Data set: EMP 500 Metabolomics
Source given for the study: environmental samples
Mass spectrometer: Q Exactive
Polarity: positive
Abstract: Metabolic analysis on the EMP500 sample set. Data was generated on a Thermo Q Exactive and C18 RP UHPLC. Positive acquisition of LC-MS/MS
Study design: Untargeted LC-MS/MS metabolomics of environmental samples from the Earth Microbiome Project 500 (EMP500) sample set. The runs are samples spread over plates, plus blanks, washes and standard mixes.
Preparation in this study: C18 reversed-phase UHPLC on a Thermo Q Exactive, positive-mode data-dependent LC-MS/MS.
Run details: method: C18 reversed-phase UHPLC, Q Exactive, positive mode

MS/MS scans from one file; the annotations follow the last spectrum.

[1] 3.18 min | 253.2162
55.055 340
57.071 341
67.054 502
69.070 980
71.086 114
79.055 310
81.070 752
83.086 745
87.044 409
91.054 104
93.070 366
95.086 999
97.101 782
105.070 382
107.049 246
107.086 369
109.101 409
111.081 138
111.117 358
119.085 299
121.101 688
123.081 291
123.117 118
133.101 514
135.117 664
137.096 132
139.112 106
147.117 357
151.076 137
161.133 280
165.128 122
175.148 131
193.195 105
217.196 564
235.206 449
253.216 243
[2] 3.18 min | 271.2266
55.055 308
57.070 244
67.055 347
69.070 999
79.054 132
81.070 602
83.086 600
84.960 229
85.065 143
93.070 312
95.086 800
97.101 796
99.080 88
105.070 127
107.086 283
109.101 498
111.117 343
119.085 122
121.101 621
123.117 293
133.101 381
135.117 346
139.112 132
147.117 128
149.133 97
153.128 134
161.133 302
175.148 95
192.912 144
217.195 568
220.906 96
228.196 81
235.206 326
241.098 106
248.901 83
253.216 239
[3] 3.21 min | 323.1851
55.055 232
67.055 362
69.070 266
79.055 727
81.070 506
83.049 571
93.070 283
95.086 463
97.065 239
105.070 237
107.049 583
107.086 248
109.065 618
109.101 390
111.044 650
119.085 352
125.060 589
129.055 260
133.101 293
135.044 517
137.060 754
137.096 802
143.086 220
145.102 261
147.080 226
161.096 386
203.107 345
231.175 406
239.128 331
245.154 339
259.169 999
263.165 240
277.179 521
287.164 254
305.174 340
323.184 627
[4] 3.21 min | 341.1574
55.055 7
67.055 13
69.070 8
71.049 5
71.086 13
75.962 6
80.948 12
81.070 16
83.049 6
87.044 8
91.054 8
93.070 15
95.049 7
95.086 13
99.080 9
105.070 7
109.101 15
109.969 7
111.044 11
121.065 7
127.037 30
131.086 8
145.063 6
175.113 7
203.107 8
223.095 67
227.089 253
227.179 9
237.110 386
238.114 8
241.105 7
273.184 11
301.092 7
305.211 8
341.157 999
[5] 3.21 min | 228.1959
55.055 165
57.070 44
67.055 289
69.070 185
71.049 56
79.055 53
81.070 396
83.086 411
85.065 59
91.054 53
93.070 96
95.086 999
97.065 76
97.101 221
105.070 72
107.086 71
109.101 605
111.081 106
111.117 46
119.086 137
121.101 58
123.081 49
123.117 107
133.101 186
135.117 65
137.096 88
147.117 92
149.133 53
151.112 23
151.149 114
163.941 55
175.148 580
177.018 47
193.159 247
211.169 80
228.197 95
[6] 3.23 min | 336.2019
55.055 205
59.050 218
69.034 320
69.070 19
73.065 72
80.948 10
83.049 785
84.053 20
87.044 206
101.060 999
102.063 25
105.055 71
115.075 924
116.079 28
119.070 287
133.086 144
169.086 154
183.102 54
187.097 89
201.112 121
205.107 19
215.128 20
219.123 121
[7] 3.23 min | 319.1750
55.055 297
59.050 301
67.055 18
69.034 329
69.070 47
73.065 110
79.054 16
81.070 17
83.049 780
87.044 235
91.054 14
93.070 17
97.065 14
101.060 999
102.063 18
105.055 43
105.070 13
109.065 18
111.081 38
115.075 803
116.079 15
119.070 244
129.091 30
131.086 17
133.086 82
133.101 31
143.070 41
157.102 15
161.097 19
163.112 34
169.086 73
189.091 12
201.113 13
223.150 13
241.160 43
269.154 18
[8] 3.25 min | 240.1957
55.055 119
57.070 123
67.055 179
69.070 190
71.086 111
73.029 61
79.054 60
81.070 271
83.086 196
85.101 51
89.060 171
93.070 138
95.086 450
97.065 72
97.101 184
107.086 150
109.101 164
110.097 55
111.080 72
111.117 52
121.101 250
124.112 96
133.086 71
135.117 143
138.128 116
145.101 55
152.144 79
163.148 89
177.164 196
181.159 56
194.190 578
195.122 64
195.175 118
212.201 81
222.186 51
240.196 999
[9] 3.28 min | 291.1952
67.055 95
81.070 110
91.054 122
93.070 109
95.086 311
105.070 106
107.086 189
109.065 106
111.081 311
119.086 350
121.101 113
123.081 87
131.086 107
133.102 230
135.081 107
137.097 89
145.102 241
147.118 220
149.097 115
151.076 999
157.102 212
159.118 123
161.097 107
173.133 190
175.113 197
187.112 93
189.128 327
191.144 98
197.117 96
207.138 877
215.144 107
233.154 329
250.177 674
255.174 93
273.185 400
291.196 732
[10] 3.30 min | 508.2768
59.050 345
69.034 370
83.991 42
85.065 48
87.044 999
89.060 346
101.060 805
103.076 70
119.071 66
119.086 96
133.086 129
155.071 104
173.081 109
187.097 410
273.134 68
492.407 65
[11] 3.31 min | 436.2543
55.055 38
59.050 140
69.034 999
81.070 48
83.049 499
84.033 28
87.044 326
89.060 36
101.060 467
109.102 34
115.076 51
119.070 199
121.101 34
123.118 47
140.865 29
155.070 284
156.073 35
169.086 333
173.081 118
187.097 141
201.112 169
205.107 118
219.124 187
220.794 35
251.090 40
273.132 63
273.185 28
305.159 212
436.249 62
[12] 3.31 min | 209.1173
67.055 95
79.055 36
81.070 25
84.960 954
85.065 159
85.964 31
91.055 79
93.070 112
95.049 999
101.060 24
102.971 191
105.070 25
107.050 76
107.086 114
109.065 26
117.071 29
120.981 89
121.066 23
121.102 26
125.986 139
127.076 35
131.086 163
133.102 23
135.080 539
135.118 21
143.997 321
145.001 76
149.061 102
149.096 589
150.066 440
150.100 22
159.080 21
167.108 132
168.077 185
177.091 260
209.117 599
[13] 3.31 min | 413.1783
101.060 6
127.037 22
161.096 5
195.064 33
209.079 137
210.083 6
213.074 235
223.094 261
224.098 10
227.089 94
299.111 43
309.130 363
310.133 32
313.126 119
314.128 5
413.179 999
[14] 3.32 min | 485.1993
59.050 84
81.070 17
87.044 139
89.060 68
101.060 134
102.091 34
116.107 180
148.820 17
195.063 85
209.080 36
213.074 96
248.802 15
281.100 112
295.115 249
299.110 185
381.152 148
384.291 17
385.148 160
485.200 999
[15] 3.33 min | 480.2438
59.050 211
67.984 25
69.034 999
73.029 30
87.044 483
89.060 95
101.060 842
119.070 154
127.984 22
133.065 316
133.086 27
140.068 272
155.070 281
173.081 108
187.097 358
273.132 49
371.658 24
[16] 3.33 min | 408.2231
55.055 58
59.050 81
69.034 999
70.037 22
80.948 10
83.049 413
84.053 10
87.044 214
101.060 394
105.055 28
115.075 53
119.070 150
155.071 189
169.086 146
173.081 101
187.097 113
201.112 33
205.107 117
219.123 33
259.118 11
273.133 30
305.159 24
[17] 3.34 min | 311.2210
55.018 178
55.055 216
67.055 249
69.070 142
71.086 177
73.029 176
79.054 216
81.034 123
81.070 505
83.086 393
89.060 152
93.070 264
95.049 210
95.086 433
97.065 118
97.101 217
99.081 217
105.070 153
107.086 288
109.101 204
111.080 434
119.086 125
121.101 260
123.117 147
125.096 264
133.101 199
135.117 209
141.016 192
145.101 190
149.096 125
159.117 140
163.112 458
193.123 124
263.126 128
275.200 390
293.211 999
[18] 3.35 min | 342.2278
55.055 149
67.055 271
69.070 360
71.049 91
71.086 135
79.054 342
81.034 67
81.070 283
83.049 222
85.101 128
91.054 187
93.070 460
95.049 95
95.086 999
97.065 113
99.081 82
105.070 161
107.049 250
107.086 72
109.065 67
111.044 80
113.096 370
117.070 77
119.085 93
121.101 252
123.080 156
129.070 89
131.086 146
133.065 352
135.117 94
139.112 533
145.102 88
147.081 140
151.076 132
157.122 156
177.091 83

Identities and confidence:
1 (253.2162): Composition C16H29O2+; not identified further. Estimated probability 1.00. May be an in-source fragment of 2.
Peak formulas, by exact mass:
  253.216 = precursor
  235.206 = C16H27O+ (loss of H2O)
  217.196 = C16H25+ (loss of 2 H2O)
  193.195 = C14H25+ (loss of C2H4O2)
  175.148 = C13H19+ (loss of C3H10O2)
  165.128 = C11H17O+ (loss of C5H12O)
  139.112 = C9H15O+
  137.096 = C9H13O+
  135.117 = C10H15+
  133.101 = C10H13+
  123.117 = C9H15+
  123.081 = C8H11O+
  121.101 = C9H13+
  119.085 = C9H11+
  111.117 = C8H15+
  111.081 = C7H11O+
  109.101 = C8H13+
  107.086 = C8H11+
  107.049 = C7H7O+
  105.070 = C8H9+
  97.101 = C7H13+
  95.086 = C7H11+
  93.070 = C7H9+
  91.054 = C7H7+
  87.044 = C4H7O2+
  83.086 = C6H11+
  81.070 = C6H9+
  79.055 = C6H7+
  71.086 = C5H11+
  69.070 = C5H9+
  67.054 = C5H7+
  57.071 = C4H9+
  55.055 = C4H7+
2 (271.2266): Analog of FA 16:1; mass difference +15.9949, +O. So [M+H]+ of C16H30O3. Suggests an extra oxygen (hydroxylated or oxidized form). The scaffold is a hypothesis.
Peak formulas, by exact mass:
  253.216 = C16H29O2+ (loss of H2O)
  153.128 = C10H17O+
  149.133 = C11H17+
  139.112 = C9H15O+
  135.117 = C10H15+
  123.117 = C9H15+
  121.101 = C9H13+
  111.117 = C8H15+
  109.101 = C8H13+
  107.086 = C8H11+
  99.080 = C6H11O+
  97.101 = C7H13+
  95.086 = C7H11+
  93.070 = C7H9+
  85.065 = C5H9O+
  83.086 = C6H11+
  81.070 = C6H9+
  79.054 = C6H7+
  69.070 = C5H9+
  67.055 = C5H7+
  57.070 = C4H9+
  55.055 = C4H7+
3 (323.1851): Composition C18H27O5+; not identified further.
Peak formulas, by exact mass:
  323.184 = precursor
  305.174 = C18H25O4+ (loss of H2O)
  287.164 = C18H23O3+ (loss of 2 H2O)
  277.179 = C17H25O3+ (loss of CH2O2)
  263.165 = C16H23O3+ (loss of C2H4O2)
  259.169 = C17H23O2+ (loss of CH2O2 + H2O)
  245.154 = C16H21O2+ (loss of C2H6O3)
  239.128 = C13H19O4+ (loss of C5H8O)
  231.175 = C16H23O+ (loss of C2H4O4)
  203.107 = C13H15O2+
  161.096 = C11H13O+
  147.080 = C10H11O+
  145.102 = C11H13+
  143.086 = C11H11+
  137.096 = C9H13O+
  137.060 = C8H9O2+
  135.044 = C8H7O2+
  133.101 = C10H13+
  129.055 = C6H9O3+
  125.060 = C7H9O2+
  119.085 = C9H11+
  111.044 = C6H7O2+
  109.101 = C8H13+
  109.065 = C7H9O+
  107.086 = C8H11+
  107.049 = C7H7O+
  105.070 = C8H9+
  97.065 = C6H9O+
  95.086 = C7H11+
  93.070 = C7H9+
  83.049 = C5H7O+
  81.070 = C6H9+
  79.055 = C6H7+
  69.070 = C5H9+
  67.055 = C5H7+
  55.055 = C4H7+
4 (341.1574): Composition C15H26NaO7+; not identified further.
Peak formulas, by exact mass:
  341.157 = precursor
  237.110 = C11H18NaO4+
  227.089 = C9H16NaO5+
  223.095 = C10H16NaO4+
  127.037 = C4H8NaO3+
  81.070 = C6H9+
5 (228.1959): Composition C13H26NO2+; not identified further. Estimated probability 1.00.
Peak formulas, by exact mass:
  228.197 = precursor
  211.169 = C13H23O2+ (loss of NH3)
  193.159 = C13H21O+ (loss of H2O + NH3)
  175.148 = C13H19+ (loss of 2 H2O + NH3)
  151.149 = C11H19+ (loss of C2H7NO2)
  149.133 = C11H17+ (loss of C2H9NO2)
  147.117 = C11H15+ (loss of C2H11NO2)
  135.117 = C10H15+ (loss of C3H11NO2)
  133.101 = C10H13+ (loss of C3H13NO2)
  123.117 = C9H15+
  123.081 = C8H11O+
  121.101 = C9H13+
  119.086 = C9H11+
  111.117 = C8H15+
  111.081 = C7H11O+
  109.101 = C8H13+
  107.086 = C8H11+
  105.070 = C8H9+
  97.101 = C7H13+
  97.065 = C6H9O+
  95.086 = C7H11+
  93.070 = C7H9+
  91.054 = C7H7+
  85.065 = C5H9O+
  83.086 = C6H11+
  81.070 = C6H9+
  79.055 = C6H7+
  71.049 = C4H7O+
  69.070 = C5H9+
  67.055 = C5H7+
  57.070 = C4H9+
  55.055 = C4H7+
6 (336.2019): C15H30NO7+; most likely C15H26O7 as [M+NH4]+. No structure assigned. Estimated probability 1.00.
Peak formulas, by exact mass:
  219.123 = C10H19O5+
  201.112 = C10H17O4+
  187.097 = C9H15O4+
  183.102 = C10H15O3+
  169.086 = C9H13O3+
  133.086 = C6H13O3+
  119.070 = C5H11O3+
  115.075 = C6H11O2+
  105.055 = C4H9O3+
  101.060 = C5H9O2+
  87.044 = C4H7O2+
  83.049 = C5H7O+
  73.065 = C4H9O+
  69.034 = C4H5O+
  59.050 = C3H7O+
  55.055 = C4H7+
7 (319.1750): C15H27O7+; most likely C15H26O7 as [M+H]+. No structure assigned. Estimated probability 0.98.
Peak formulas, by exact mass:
  169.086 = C9H13O3+
  143.070 = C7H11O3+
  133.086 = C6H13O3+
  119.070 = C5H11O3+
  115.075 = C6H11O2+
  105.055 = C4H9O3+
  101.060 = C5H9O2+
  87.044 = C4H7O2+
  83.049 = C5H7O+
  73.065 = C4H9O+
  69.070 = C5H9+
  69.034 = C4H5O+
  59.050 = C3H7O+
  55.055 = C4H7+
8 (240.1957): Composition C14H26NO2+; not identified further. Estimated probability 1.00.
Peak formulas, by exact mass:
  240.196 = precursor
  222.186 = C14H24NO+ (loss of H2O)
  212.201 = C13H26NO+ (loss of CO)
  195.175 = C13H23O+ (loss of CH3NO)
  194.190 = C13H24N+ (loss of CH2O2)
  181.159 = C12H21O+ (loss of C2H5NO)
  177.164 = C13H21+ (loss of CH5NO2)
  163.148 = C12H19+ (loss of C2H7NO2)
  152.144 = C10H18N+ (loss of C4H8O2)
  145.101 = C11H13+ (loss of C3H13NO2)
  138.128 = C9H16N+
  135.117 = C10H15+
  124.112 = C8H14N+
  121.101 = C9H13+
  111.117 = C8H15+
  111.080 = C7H11O+
  110.097 = C7H12N+
  109.101 = C8H13+
  107.086 = C8H11+
  97.101 = C7H13+
  97.065 = C6H9O+
  95.086 = C7H11+
  93.070 = C7H9+
  85.101 = C6H13+
  83.086 = C6H11+
  81.070 = C6H9+
  79.054 = C6H7+
  73.029 = C3H5O2+
  71.086 = C5H11+
  69.070 = C5H9+
  67.055 = C5H7+
  57.070 = C4H9+
  55.055 = C4H7+
9 (291.1952): Composition C18H27O3+; not identified further. Estimated probability 0.99.
Peak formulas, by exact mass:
  291.196 = precursor
  273.185 = C18H25O2+ (loss of H2O)
  255.174 = C18H23O+ (loss of 2 H2O)
  233.154 = C15H21O2+ (loss of C3H6O)
  215.144 = C15H19O+ (loss of C3H8O2)
  207.138 = C13H19O2+ (loss of C5H8O)
  197.117 = C11H17O3+ (loss of C7H10)
  191.144 = C13H19O+
  189.128 = C13H17O+
  187.112 = C13H15O+
  175.113 = C12H15O+
  173.133 = C13H17+
  161.097 = C11H13O+
  159.118 = C12H15+
  157.102 = C12H13+
  151.076 = C9H11O2+
  149.097 = C10H13O+
  147.118 = C11H15+
  145.102 = C11H13+
  137.097 = C9H13O+
  135.081 = C9H11O+
  133.102 = C10H13+
  131.086 = C10H11+
  123.081 = C8H11O+
  121.101 = C9H13+
  119.086 = C9H11+
  111.081 = C7H11O+
  109.065 = C7H9O+
  107.086 = C8H11+
  105.070 = C8H9+
  95.086 = C7H11+
  93.070 = C7H9+
  91.054 = C7H7+
  81.070 = C6H9+
  67.055 = C5H7+
10 (508.2768): C23H42NO11+; most likely C23H38O11 as [M+NH4]+. No structure assigned. Likely class: Carboxylic acids and derivatives. Estimated probability 0.95.
Peak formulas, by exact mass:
  273.134 = C13H21O6+
  187.097 = C9H15O4+
  173.081 = C8H13O4+
  155.071 = C8H11O3+
  133.086 = C6H13O3+
  119.086 = C9H11+
  119.071 = C5H11O3+
  103.076 = C5H11O2+
  101.060 = C5H9O2+
  89.060 = C4H9O2+
  87.044 = C4H7O2+
  85.065 = C5H9O+
  69.034 = C4H5O+
  59.050 = C3H7O+
Ranked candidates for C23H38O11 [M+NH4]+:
  12% CCOC(=O)CC(C)OC(=O)CC(C)OC(=O)CC(C)OC(=O)CC(C)OC(=O)CC(C)OC (in silico)
  88% something else
11 (436.2543): C20H38NO9+; most likely C20H34O9 as [M+NH4]+. No structure assigned.
Peak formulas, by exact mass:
  436.249 = precursor
  305.159 = C14H25O7+
  273.132 = C13H21O6+
  219.124 = C10H19O5+
  205.107 = C9H17O5+
  201.112 = C10H17O4+
  187.097 = C9H15O4+
  173.081 = C8H13O4+
  169.086 = C9H13O3+
  155.070 = C8H11O3+
  123.118 = C9H15+
  119.070 = C5H11O3+
  115.076 = C6H11O2+
  101.060 = C5H9O2+
  87.044 = C4H7O2+
  83.049 = C5H7O+
  81.070 = C6H9+
  69.034 = C4H5O+
  59.050 = C3H7O+
12 (209.1173): Composition C12H17O3+; not identified further.
Peak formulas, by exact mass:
  209.117 = precursor
  177.091 = C11H13O2+ (loss of CH4O)
  167.108 = C10H15O2+ (loss of C2H2O)
  149.096 = C10H13O+ (loss of C2H4O2)
  149.061 = C9H9O2+ (loss of C3H8O)
  135.080 = C9H11O+ (loss of C3H6O2)
  131.086 = C10H11+ (loss of C2H6O3)
  107.086 = C8H11+
  107.050 = C7H7O+
  95.049 = C6H7O+
  93.070 = C7H9+
  91.055 = C7H7+
  85.065 = C5H9O+
  67.055 = C5H7+
13 (413.1783): C18H30NaO9+; most likely C18H30O9 as [M+Na]+. No structure assigned. Estimated probability 0.99.
Peak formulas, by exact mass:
  413.179 = precursor
  313.126 = C13H22NaO7+
  309.130 = C14H22NaO6+
  299.111 = C12H20NaO7+
  227.089 = C9H16NaO5+
  223.094 = C10H16NaO4+
  213.074 = C8H14NaO5+
  209.079 = C9H14NaO4+
  195.064 = C8H12NaO4+
  127.037 = C4H8NaO3+
Ranked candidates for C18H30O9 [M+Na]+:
  19% CCOC(=O)CC(C)OC(=O)CC(C)OC(=O)CC(C)OC(=O)CC(C)O (in silico)
  81% something else
14 (485.1993): C21H34NaO11+; most likely C21H34O11 as [M+Na]+. No structure assigned. Likely class: Carboxylic acids and derivatives.
Peak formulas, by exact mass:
  485.200 = precursor
  381.152 = C17H26NaO8+
  299.110 = C12H20NaO7+
  295.115 = C13H20NaO6+
  281.100 = C12H18NaO6+
  213.074 = C8H14NaO5+
  209.080 = C9H14NaO4+
  195.063 = C8H12NaO4+
  101.060 = C5H9O2+
  89.060 = C4H9O2+
  87.044 = C4H7O2+
  81.070 = C6H9+
  59.050 = C3H7O+
Ranked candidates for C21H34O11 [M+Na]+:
  23% COC(=O)CC(C)OC(=O)CC(C)OC(=O)CC(C)OC(=O)CC(C)OC(=O)CC(C)O (in silico)
  77% something else
15 (480.2438): C21H38NO11+; most likely C21H34O11 as [M+NH4]+. No structure assigned. Likely class: Carboxylic acids and derivatives.
Peak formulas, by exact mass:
  273.132 = C13H21O6+
  187.097 = C9H15O4+
  173.081 = C8H13O4+
  155.070 = C8H11O3+
  133.065 = C9H9O+
  119.070 = C5H11O3+
  101.060 = C5H9O2+
  89.060 = C4H9O2+
  87.044 = C4H7O2+
  69.034 = C4H5O+
  59.050 = C3H7O+
Ranked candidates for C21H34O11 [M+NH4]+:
  12% COC(=O)CC(C)OC(=O)CC(C)OC(=O)CC(C)OC(=O)CC(C)OC(=O)CC(C)O (in silico)
  5% COC(C)CC(=O)OC(C)CC(=O)OC(C)CC(=O)OC(C)CC(=O)OC(C)CC(=O)O (in silico)
  83% something else
16 (408.2231): C18H34NO9+; most likely C18H30O9 as [M+NH4]+. No structure assigned. Likely class: Carboxylic acids and derivatives.
Peak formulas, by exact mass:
  205.107 = C9H17O5+
  187.097 = C9H15O4+
  173.081 = C8H13O4+
  169.086 = C9H13O3+
  155.071 = C8H11O3+
  119.070 = C5H11O3+
  115.075 = C6H11O2+
  101.060 = C5H9O2+
  87.044 = C4H7O2+
  83.049 = C5H7O+
  69.034 = C4H5O+
  59.050 = C3H7O+
  55.055 = C4H7+
17 (311.2210): Composition C18H31O4+; not identified further.
Peak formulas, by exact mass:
  293.211 = C18H29O3+ (loss of H2O)
  275.200 = C18H27O2+ (loss of 2 H2O)
  193.123 = C12H17O2+
  163.112 = C11H15O+
  159.117 = C12H15+
  149.096 = C10H13O+
  145.101 = C11H13+
  135.117 = C10H15+
  133.101 = C10H13+
  125.096 = C8H13O+
  123.117 = C9H15+
  121.101 = C9H13+
  119.086 = C9H11+
  111.080 = C7H11O+
  109.101 = C8H13+
  107.086 = C8H11+
  105.070 = C8H9+
  99.081 = C6H11O+
  97.101 = C7H13+
  97.065 = C6H9O+
  95.086 = C7H11+
  95.049 = C6H7O+
  93.070 = C7H9+
  83.086 = C6H11+
  81.070 = C6H9+
  81.034 = C5H5O+
  79.054 = C6H7+
  73.029 = C3H5O2+
  71.086 = C5H11+
  69.070 = C5H9+
  67.055 = C5H7+
  55.055 = C4H7+
  55.018 = C3H3O+
18 (342.2278): C18H32NO5+; most likely C18H28O5 as [M+NH4]+. No structure assigned.
Peak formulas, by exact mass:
  177.091 = C11H13O2+
  157.122 = C9H17O2+
  151.076 = C9H11O2+
  147.081 = C10H11O+
  145.102 = C11H13+
  139.112 = C9H15O+
  135.117 = C10H15+
  133.065 = C9H9O+
  131.086 = C10H11+
  129.070 = C10H9+
  123.080 = C8H11O+
  121.101 = C9H13+
  119.085 = C9H11+
  117.070 = C9H9+
  113.096 = C7H13O+
  111.044 = C6H7O2+
  109.065 = C7H9O+
  107.086 = C8H11+
  107.049 = C7H7O+
  105.070 = C8H9+
  99.081 = C6H11O+
  97.065 = C6H9O+
  95.086 = C7H11+
  95.049 = C6H7O+
  93.070 = C7H9+
  91.054 = C7H7+
  85.101 = C6H13+
  83.049 = C5H7O+
  81.070 = C6H9+
  81.034 = C5H5O+
  79.054 = C6H7+
  71.086 = C5H11+
  71.049 = C4H7O+
  69.070 = C5H9+
  67.055 = C5H7+
  55.055 = C4H7+
